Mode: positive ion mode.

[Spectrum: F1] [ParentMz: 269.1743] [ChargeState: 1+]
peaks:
269.1736	100% [C15H25O4+ precursor]
195.1376	20% [C12H19O2+]
177.1271	18% [C12H17O+]
159.1165	33% [C12H15+]
149.1322	57% [C11H17+]
135.1166	15% [C10H15+]
133.1009	16% [C10H13+]
131.0854	11% [C10H11+]
121.1009	24% [C9H13+]
117.0697	11% [C9H9+]
111.0802	11% [C7H11O+]
109.1010	5% [C8H13+]
107.0853	33% [C8H11+]
99.0802	6% [C6H11O+]
97.0646	16% [C6H9O+]
95.0853	23% [C7H11+]
93.0697	58% [C7H9+]
91.0541	12% [C7H7+]
85.0646	7% [C5H9O+]
83.0854	19% [C6H11+]
83.0490	9% [C5H7O+]
81.0697	75% [C6H9+]
79.0541	20% [C6H7+]
71.0491	6% [C4H7O+]
69.0698	18% [C5H9+]
67.0542	54% [C5H7+]
57.0337	19% [C3H5O+]
55.0545	7% [C4H7+]
END
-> Ion formula C15H25O4+; adduct and structure open. (p = 1.00). Eluted at 6.3 min.

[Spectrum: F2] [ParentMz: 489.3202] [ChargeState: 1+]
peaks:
489.3199	23% [C29H45O6+ precursor]
472.3127	12%
471.3092	83% [C29H43O5+]
429.2987	10% [C27H41O4+]
413.2673	38% [C26H37O4+]
412.2915	7%
411.2882	59% [C27H39O3+]
393.2778	13% [C27H37O2+]
353.2465	21% [C24H33O2+]
339.2305	9% [C23H31O2+]
299.2360	29% [C21H31O+]
287.1997	43% [C19H27O2+]
269.1893	53% [C19H25O+]
251.1788	7% [C19H23+]
231.1737	7% [C16H23O+]
189.1633	12% [C14H21+]
179.1062	8% [C11H15O2+]
159.1164	12% [C12H15+]
125.0958	9% [C8H13O+]
123.0801	8% [C8H11O+]
121.1009	7% [C9H13+]
121.0645	23% [C8H9O+]
113.0594	100% [C6H9O2+]
105.0697	17% [C8H9+]
95.0489	32% [C6H7O+]
85.0646	79% [C5H9O+]
67.0542	25% [C5H7+]
55.0181	11% [C3H3O+]
END
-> Ion formula C29H45O6+; adduct and structure open. (p = 0.99). Eluted at 6.3 min.

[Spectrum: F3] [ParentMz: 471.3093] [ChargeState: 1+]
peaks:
471.3099	57% [C29H43O5+ precursor]
413.2673	20% [C26H37O4+]
412.2916	6%
411.2882	31% [C27H39O3+]
393.2778	10% [C27H37O2+]
353.2466	12% [C24H33O2+]
299.2360	17% [C21H31O+]
287.1998	34% [C19H27O2+]
269.1894	36% [C19H25O+]
251.1788	8% [C19H23+]
189.1634	9% [C14H21+]
159.1164	12% [C12H15+]
145.1008	5% [C11H13+]
133.1009	5% [C10H13+]
131.0700	5% [C6H11O3+]
125.0958	7% [C8H13O+]
123.0801	6% [C8H11O+]
121.1009	6% [C9H13+]
121.0645	19% [C8H9O+]
113.0594	100% [C6H9O2+]
107.0853	5% [C8H11+]
105.0697	18% [C8H9+]
95.0853	5% [C7H11+]
95.0489	38% [C6H7O+]
85.0646	90% [C5H9O+]
67.0542	31% [C5H7+]
57.0700	8% [C4H9+]
55.0181	14% [C3H3O+]
END
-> Ion formula C29H43O5+; adduct and structure open. (p = 0.99) May be an in-source fragment of F2. Eluted at 6.3 min.

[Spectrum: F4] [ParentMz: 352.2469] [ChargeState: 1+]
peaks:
352.2477	100% [C20H34NO4+ precursor]
334.2368	13% [C20H32NO3+]
310.2370	23% [C18H32NO3+]
293.2092	36%
292.2266	39% [C18H30NO2+]
277.2156	17% [C18H29O2+]
275.1994	12% [C18H27O2+]
179.1427	18% [C12H19O+]
154.1223	20% [C9H16NO+]
151.1115	14% [C10H15O+]
140.1432	14% [C9H18N+]
135.1167	14% [C10H15+]
125.0960	12% [C8H13O+]
121.1010	13% [C9H13+]
121.0646	12% [C8H9O+]
109.1010	11% [C8H13+]
107.0854	18% [C8H11+]
105.0698	11% [C8H9+]
99.0803	16% [C6H11O+]
97.1011	13% [C7H13+]
95.0854	18% [C7H11+]
95.0490	11% [C6H7O+]
93.0698	18% [C7H9+]
83.0854	10% [C6H11+]
81.0698	22% [C6H9+]
79.0541	12% [C6H7+]
71.0855	18% [C5H11+]
67.0542	17% [C5H7+]
END
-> Ion formula C20H34NO4+; adduct and structure open. (p = 0.99). Eluted at 6.3 min.

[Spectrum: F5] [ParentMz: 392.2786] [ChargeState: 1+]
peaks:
392.2808	100% [C23H38NO4+ precursor]
375.2560	6%
374.2673	11% [C23H36NO3+]
226.2162	6% [C14H28NO+]
191.1792	6% [C14H23+]
184.0966	19% [C9H14NO3+]
166.0859	28% [C9H12NO2+]
149.0594	21% [C9H9O2+]
149.0231	21% [C8H5O3+]
148.0754	7% [C9H10NO+]
131.0489	5% [C9H7O+]
125.1323	15% [C9H17+]
123.0438	38% [C7H7O2+]
121.1009	6% [C9H13+]
120.0806	6% [C8H10N+]
111.1166	40% [C8H15+]
109.1009	7% [C8H13+]
107.0853	7% [C8H11+]
97.1010	39% [C7H13+]
95.0854	9% [C7H11+]
93.0698	5% [C7H9+]
85.1010	8% [C6H13+]
83.0854	33% [C6H11+]
81.0698	10% [C6H9+]
71.0855	11% [C5H11+]
69.0698	68% [C5H9+]
57.0701	21% [C4H9+]
55.0545	13% [C4H7+]
END
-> Ion formula C23H38NO4+; adduct and structure open. (p = 0.99). Eluted at 6.3 min.

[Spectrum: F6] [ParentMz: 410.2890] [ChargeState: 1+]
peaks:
410.2894	41% [C23H40NO5+ precursor]
393.2792	42%
392.2787	83% [C23H38NO4+]
374.2682	20% [C23H36NO3+]
353.2466	15%
321.1667	21%
269.1897	23%
226.2162	33% [C14H28NO+]
184.0966	27% [C9H14NO3+]
166.0860	26% [C9H12NO2+]
125.1323	25% [C9H17+]
121.1010	17% [C9H13+]
121.0646	24% [C8H9O+]
111.1167	65% [C8H15+]
109.1010	18% [C8H13+]
107.0854	19% [C8H11+]
105.0697	14% [C8H9+]
97.1011	62% [C7H13+]
95.0854	23% [C7H11+]
93.0698	17% [C7H9+]
85.1010	14% [C6H13+]
85.0647	16% [C5H9O+]
83.0854	52% [C6H11+]
81.0698	26% [C6H9+]
69.0699	100% [C5H9+]
60.0445	14% [C2H6NO+]
57.0701	30% [C4H9+]
55.0545	21% [C4H7+]
END
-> Likely formula C23H39NO5 ([M+H]+, ion C23H40NO5+). (p = 0.80). Eluted at 6.3 min.

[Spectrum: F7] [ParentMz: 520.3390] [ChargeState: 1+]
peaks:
520.3398	13% [C26H51NO7P+ precursor]
184.0731	100% [C5H15NO4P+]
124.9996	4%
104.1068	29% [C5H14NO+]
86.0963	11% [C5H12N+]
60.0810	3%
END
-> LPC 18:2, C26H50NO7P, [M+H]+; lysophosphatidylcholine by its class-specific fragments. The chain is known only by its carbons and double bonds. Eluted at 6.3 min.

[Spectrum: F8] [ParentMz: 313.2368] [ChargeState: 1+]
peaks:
294.2139	45%
277.2156	33% [C18H29O2+]
259.2052	17% [C18H27O+]
179.1428	12% [C12H19O+]
165.1271	80% [C11H17O+]
163.1114	19% [C11H15O+]
161.1322	14% [C12H17+]
151.1115	34% [C10H15O+]
147.1166	100% [C11H15+]
133.1010	12% [C10H13+]
123.1166	35% [C9H15+]
121.1010	31% [C9H13+]
119.0854	19% [C9H11+]
113.0958	16% [C7H13O+]
111.0802	12% [C7H11O+]
107.0854	19% [C8H11+]
105.0697	23% [C8H9+]
99.0803	43% [C6H11O+]
95.0854	34% [C7H11+]
93.0698	16% [C7H9+]
91.0541	14% [C7H7+]
85.1010	17%
83.0854	20% [C6H11+]
81.0698	56% [C6H9+]
71.0855	47% [C5H11+]
69.0699	20% [C5H9+]
67.0543	20% [C5H7+]
57.0701	17% [C4H9+]
END
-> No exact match. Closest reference: FA 18:2;O ([M+H]+ 297.2424), shifted by +15.9949 (+O). So [M+H]+ of C18H32O4. Reads as an extra oxygen (hydroxylated or oxidized form). The scaffold is a hypothesis. Eluted at 6.3 min.

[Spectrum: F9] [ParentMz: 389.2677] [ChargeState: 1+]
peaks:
389.2686	70% [C24H37O4+ precursor]
372.2562	17%
371.2568	48% [C24H35O3+]
353.2462	25% [C24H33O2+]
343.2626	30% [C23H35O2+]
149.1322	23% [C11H17+]
136.0755	23%
135.1166	35% [C10H15+]
133.1009	17% [C10H13+]
123.1166	31% [C9H15+]
123.0438	24% [C7H7O2+]
121.1010	34% [C9H13+]
119.0854	16% [C9H11+]
111.1166	34% [C8H15+]
109.1010	65% [C8H13+]
107.0854	29% [C8H11+]
107.0489	18% [C7H7O+]
105.0697	17% [C8H9+]
97.1011	42% [C7H13+]
95.0854	100% [C7H11+]
93.0698	25% [C7H9+]
83.0854	41% [C6H11+]
81.0698	82% [C6H9+]
79.0541	20% [C6H7+]
69.0699	58% [C5H9+]
67.0543	36% [C5H7+]
57.0701	19% [C4H9+]
55.0545	17% [C4H7+]
END
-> Ion formula C24H37O4+; adduct and structure open. (p = 0.98). Eluted at 6.4 min.

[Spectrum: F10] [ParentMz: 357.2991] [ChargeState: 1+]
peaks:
357.2990	14% [C21H41O4+ precursor]
339.2883	82% [C21H39O3+]
266.2555	13%
265.2520	100% [C18H33O+]
247.2414	84% [C18H31+]
165.1634	14% [C12H21+]
163.1477	18% [C12H19+]
149.1321	38% [C11H17+]
135.1165	79% [C10H15+]
123.1165	22% [C9H15+]
121.1009	89% [C9H13+]
111.1166	22% [C8H15+]
111.0802	14% [C7H11O+]
109.1010	49% [C8H13+]
107.0853	32% [C8H11+]
97.1010	51% [C7H13+]
97.0646	22% [C6H9O+]
95.0853	75% [C7H11+]
93.0697	25% [C7H9+]
85.1010	15% [C6H13+]
83.0853	65% [C6H11+]
81.0697	66% [C6H9+]
79.0540	14% [C6H7+]
71.0854	24% [C5H11+]
69.0698	59% [C5H9+]
67.0542	36% [C5H7+]
57.0701	34% [C4H9+]
55.0544	21% [C4H7+]
END
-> C21H40O4, seen as [M+H]+: MG 18:1. The chain is known only by its carbons and double bonds. Eluted at 6.4 min.

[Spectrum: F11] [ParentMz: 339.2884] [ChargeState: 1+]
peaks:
339.2884	100% [C21H39O3+ precursor]
307.1068	2%
265.2522	10% [C18H33O+]
247.2415	5% [C18H31+]
178.0859	4%
163.1476	3% [C12H19+]
149.1322	6% [C11H17+]
135.1166	12% [C10H15+]
123.1165	4% [C9H15+]
121.1009	15% [C9H13+]
111.1166	7% [C8H15+]
111.0803	4% [C7H11O+]
109.1010	15% [C8H13+]
107.0853	7% [C8H11+]
97.1010	21% [C7H13+]
97.0647	4% [C6H9O+]
95.0853	24% [C7H11+]
93.0697	8% [C7H9+]
85.1010	4% [C6H13+]
83.0854	28% [C6H11+]
81.0697	20% [C6H9+]
79.0541	4% [C6H7+]
71.0855	8% [C5H11+]
69.0698	30% [C5H9+]
67.0542	13% [C5H7+]
57.0701	12% [C4H9+]
57.0337	12% [C3H5O+]
55.0545	14% [C4H7+]
END
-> Ion formula C21H39O3+; adduct and structure open. (p = 1.00). Eluted at 6.4 min.

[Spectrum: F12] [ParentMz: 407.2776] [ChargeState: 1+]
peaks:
407.2788	42% [C24H39O5+ precursor]
390.2640	21%
389.2681	31% [C24H37O4+]
371.2569	31% [C24H35O3+]
213.0753	18% [C10H13O5+]
210.1121	21%
195.0648	30% [C10H11O4+]
154.0494	26%
149.1321	21% [C11H17+]
139.0387	21% [C7H7O3+]
135.1166	33% [C10H15+]
125.1322	16% [C9H17+]
123.1166	25% [C9H15+]
121.1009	31% [C9H13+]
111.1166	46% [C8H15+]
109.1010	56% [C8H13+]
107.0853	27% [C8H11+]
97.1010	56% [C7H13+]
95.0853	100% [C7H11+]
95.0490	31% [C6H7O+]
93.0697	25% [C7H9+]
83.0854	58% [C6H11+]
81.0697	84% [C6H9+]
79.0541	27% [C6H7+]
69.0698	95% [C5H9+]
67.0542	39% [C5H7+]
57.0701	25% [C4H9+]
55.0544	29% [C4H7+]
END
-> Ion formula C24H39O5+; adduct and structure open. (p = 0.90). Eluted at 6.4 min.

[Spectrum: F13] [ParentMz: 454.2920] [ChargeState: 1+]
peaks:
436.2754	5%
393.2379	3%
330.2248	29%
329.2214	100%
314.2764	11%
313.2729	80% [C19H37O3+]
311.2112	6%
282.2784	8% [C18H36NO+]
258.2039	10%
257.2007	39%
201.1386	5%
188.1279	8%
187.1226	34%
176.1268	3%
175.1227	22%
155.0100	5% [C3H8O5P+]
123.1166	4%
109.1011	5% [C8H13+]
97.1010	5% [C7H13+]
95.0853	9% [C7H11+]
85.1010	4% [C6H13+]
83.0854	6% [C6H11+]
81.0698	9% [C6H9+]
71.0854	6% [C5H11+]
69.0698	6% [C5H9+]
67.0542	5% [C5H7+]
62.0601	16% [C2H8NO+]
57.0701	7% [C4H9+]
END
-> Fragments are those of a lysophosphatidylethanolamine. Mass fits LPE 16:0, C21H44NO7P, as [M+H]+. The spectrum gives chain length, not branching or attachment site. Eluted at 6.4 min.

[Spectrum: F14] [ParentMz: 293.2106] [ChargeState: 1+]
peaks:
293.2111	100% [C18H29O3+ precursor]
275.2000	27% [C18H27O2+]
275.1279	12%
275.0917	8%
257.0804	24%
209.1168	6% [C12H17O3+]
163.1113	7% [C11H15O+]
154.0490	7%
153.0544	16% [C8H9O3+]
151.1115	8% [C10H15O+]
149.0958	11% [C10H13O+]
133.1009	9% [C10H13+]
125.0959	14% [C8H13O+]
123.0803	6% [C8H11O+]
121.1010	6% [C9H13+]
119.0853	7% [C9H11+]
107.0854	7% [C8H11+]
105.0697	7% [C8H9+]
97.0647	8% [C6H9O+]
95.0854	9% [C7H11+]
95.0490	12% [C6H7O+]
93.0698	7% [C7H9+]
91.0540	6% [C7H7+]
81.0698	12% [C6H9+]
69.0699	9% [C5H9+]
67.0543	7% [C5H7+]
55.0545	6% [C4H7+]
55.0181	6% [C3H3O+]
END
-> Ion formula C18H29O3+; adduct and structure open. (p = 0.99). Eluted at 6.4 min.

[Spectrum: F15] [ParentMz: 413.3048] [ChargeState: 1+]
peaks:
413.3040	100% [C27H41O3+ precursor]
395.2935	19% [C27H39O2+]
377.2829	6% [C27H37O+]
355.2620	6% [C24H35O2+]
271.2051	18% [C19H27O+]
253.1945	15% [C19H25+]
215.1789	8% [C16H23+]
214.1069	11%
187.1478	5% [C14H19+]
182.1172	7%
171.1164	6% [C13H15+]
159.1164	7% [C12H15+]
157.1008	8% [C12H13+]
147.1165	10% [C11H15+]
145.1008	6% [C11H13+]
143.0853	5% [C11H11+]
135.1165	5% [C10H15+]
133.1009	5% [C10H13+]
125.0958	6% [C8H13O+]
121.1009	5% [C9H13+]
121.0645	11% [C8H9O+]
113.0595	8% [C6H9O2+]
109.1010	7% [C8H13+]
107.0853	8% [C8H11+]
105.0697	9% [C8H9+]
95.0853	6% [C7H11+]
85.0646	12% [C5H9O+]
69.0698	6% [C5H9+]
END
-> Ion formula C27H41O3+; adduct and structure open. (p = 1.00). Eluted at 6.5 min.

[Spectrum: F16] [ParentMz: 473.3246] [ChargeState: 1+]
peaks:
473.3257	80% [C29H45O5+ precursor]
415.2831	18% [C26H39O4+]
413.3040	41% [C27H41O3+]
395.2933	15% [C27H39O2+]
355.2622	12% [C24H35O2+]
289.2155	62% [C19H29O2+]
283.2413	43% [C21H31+]
271.2051	50% [C19H27O+]
253.1945	30% [C19H25+]
179.1062	9% [C11H15O2+]
173.1320	11% [C13H17+]
161.1321	11% [C12H17+]
159.1164	13% [C12H15+]
157.1008	13% [C12H13+]
147.1165	21% [C11H15+]
145.1008	15% [C11H13+]
135.1165	13% [C10H15+]
121.1009	10% [C9H13+]
121.0645	23% [C8H9O+]
113.0594	100% [C6H9O2+]
109.1010	10% [C8H13+]
107.0853	10% [C8H11+]
105.0697	12% [C8H9+]
95.0853	9% [C7H11+]
95.0489	40% [C6H7O+]
85.0646	83% [C5H9O+]
67.0542	32% [C5H7+]
55.0181	14% [C3H3O+]
END
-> Likely formula C29H44O5 ([M+H]+, ion C29H45O5+). (p = 0.94). Eluted at 6.5 min.

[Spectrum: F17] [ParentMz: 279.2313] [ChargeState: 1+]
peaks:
279.2312	45% [C18H31O2+ precursor]
261.2207	6% [C18H29O+]
223.1688	5% [C14H23O2+]
209.1532	7% [C13H21O2+]
195.1376	6% [C12H19O2+]
187.1478	5%
177.1271	4% [C12H17O+]
173.1321	12%
159.1165	5%
151.1478	8% [C11H19+]
149.1321	7% [C11H17+]
147.1165	5% [C11H15+]
137.1322	21% [C10H17+]
135.1166	9% [C10H15+]
131.0853	6% [C10H11+]
123.1165	28% [C9H15+]
121.1010	10% [C9H13+]
109.1010	40% [C8H13+]
107.0853	9% [C8H11+]
97.1010	5% [C7H13+]
96.0886	4%
95.0853	100% [C7H11+]
93.0697	8% [C7H9+]
83.0853	8% [C6H11+]
81.0697	100% [C6H9+]
79.0541	4% [C6H7+]
69.0698	10% [C5H9+]
67.0542	69% [C5H7+]
END
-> Ion formula C18H31O2+; adduct and structure open. Class: Fatty Acyls. (p = 1.00). Eluted at 6.5 min.

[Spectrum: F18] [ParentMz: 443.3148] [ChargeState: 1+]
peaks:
443.3175	32% [C28H43O4+ precursor]
425.2547	25%
424.2579	40%
402.1206	49%
207.1014	21% [C12H15O3+]
189.0910	19% [C12H13O2+]
161.0957	25% [C11H13O+]
142.9385	46%
135.1167	26% [C10H15+]
133.1010	23% [C10H13+]
123.1167	23% [C9H15+]
121.1010	30% [C9H13+]
119.0854	35% [C9H11+]
111.1166	34% [C8H15+]
109.1010	38% [C8H13+]
107.0855	30% [C8H11+]
105.0697	22% [C8H9+]
97.1011	46% [C7H13+]
95.0854	58% [C7H11+]
93.0698	32% [C7H9+]
83.0854	55% [C6H11+]
81.0698	69% [C6H9+]
79.0541	21% [C6H7+]
70.0732	22%
69.0699	100% [C5H9+]
67.0543	32% [C5H7+]
57.0701	27% [C4H9+]
55.0545	27% [C4H7+]
END
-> Ion formula probably C28H43O4+. (p = 0.85). Eluted at 6.5 min.

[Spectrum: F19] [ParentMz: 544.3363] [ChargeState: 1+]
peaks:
544.3362	40% [C26H52NNaO7P+ precursor]
486.2661	6%
485.2627	53% [C23H43NaO7P+]
340.2920	4%
339.2885	34% [C21H39O3+]
184.0730	3%
146.9815	100% [C2H5NaO4P+]
135.1166	4%
121.1010	4% [C9H13+]
109.1010	3%
97.1010	4% [C7H13+]
95.0854	6% [C7H11+]
86.0963	34% [C5H12N+]
83.0854	6% [C6H11+]
81.0698	5% [C6H9+]
69.0699	7% [C5H9+]
57.0701	3%
END
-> [M+Na]+ of LPC 18:1, C26H52NO7P. (p = 0.91). Eluted at 6.5 min.

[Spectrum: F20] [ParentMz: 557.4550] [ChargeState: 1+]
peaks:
557.4550	100% [C36H61O4+ precursor]
539.4448	8% [C36H59O3+]
521.4348	9% [C36H57O2+]
317.2469	5% [C21H33O2+]
201.1635	5% [C15H21+]
189.1634	4% [C14H21+]
187.1478	5% [C14H19+]
175.1478	8% [C13H19+]
173.1322	5% [C13H17+]
161.1322	8% [C12H17+]
147.1165	5% [C11H15+]
145.1009	6% [C11H13+]
133.1010	6% [C10H13+]
131.0853	6% [C10H11+]
123.1166	6% [C9H15+]
121.1010	4% [C9H13+]
119.0854	12% [C9H11+]
109.1010	8% [C8H13+]
107.0854	5% [C8H11+]
105.0697	8% [C8H9+]
97.1011	5% [C7H13+]
95.0854	16% [C7H11+]
93.0697	5% [C7H9+]
83.0854	6% [C6H11+]
81.0698	17% [C6H9+]
69.0699	8% [C5H9+]
67.0542	11% [C5H7+]
55.0545	5% [C4H7+]
END
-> Ion formula C36H61O4+; adduct and structure open. (p = 1.00). Eluted at 6.5 min.

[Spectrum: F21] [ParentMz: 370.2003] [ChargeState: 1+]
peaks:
370.2003	27% [C22H28NO4+ precursor]
353.1933	14%
352.1898	100% [C22H26NO3+]
300.1223	5% [C17H18NO4+]
298.1431	9% [C18H20NO3+]
296.1274	26% [C18H18NO3+]
282.1119	19% [C17H16NO3+]
272.0913	10% [C15H14NO4+]
260.0912	13% [C14H14NO4+]
258.1121	3%
256.0963	4%
249.0583	4%
248.0549	50%
244.0965	10% [C14H14NO3+]
242.0807	11% [C14H12NO3+]
235.1324	3%
230.0807	29% [C13H12NO3+]
230.0464	4%
217.0687	4%
216.0652	54% [C12H10NO3+]
204.0652	16% [C11H10NO3+]
199.1308	4%
136.0755	4%
130.0649	3%
107.0489	4%
69.0698	8% [C5H9+]
END
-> Ion formula C22H28NO4+; adduct and structure open. (p = 1.00). Eluted at 6.5 min.

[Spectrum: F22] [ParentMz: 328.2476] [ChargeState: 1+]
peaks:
293.2104	42% [C18H29O3+]
275.1999	47% [C18H27O2+]
215.1268	8% [C11H19O4+]
169.1219	21% [C10H17O2+]
165.0907	10% [C10H13O2+]
163.1113	10% [C11H15O+]
151.1115	74% [C10H15O+]
147.1165	8% [C11H15+]
145.1009	9% [C11H13+]
137.0959	16% [C9H13O+]
135.1167	10% [C10H15+]
133.1009	100% [C10H13+]
123.1166	15% [C9H15+]
123.0802	11% [C8H11O+]
121.1010	12% [C9H13+]
119.0853	12% [C9H11+]
109.1010	61% [C8H13+]
107.0853	30% [C8H11+]
105.0697	18% [C8H9+]
95.0853	21% [C7H11+]
93.0697	20% [C7H9+]
91.0540	19% [C7H7+]
83.0854	12% [C6H11+]
81.0697	29% [C6H9+]
79.0541	9% [C6H7+]
69.0698	13% [C5H9+]
67.0542	24% [C5H7+]
55.0544	10% [C4H7+]
END
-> Ion formula C18H34NO4+; adduct and structure open. (p = 1.00). Eluted at 6.5 min.

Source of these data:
Source given for the study: Alternaria
Mass spectrometer: Q Exactive
Extract: ethyl acetate
Method: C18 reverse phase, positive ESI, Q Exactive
Time: 3 weeks
Material: fungal culture extract
Project: Chemical and Genetic Fungal Diversity
Accession: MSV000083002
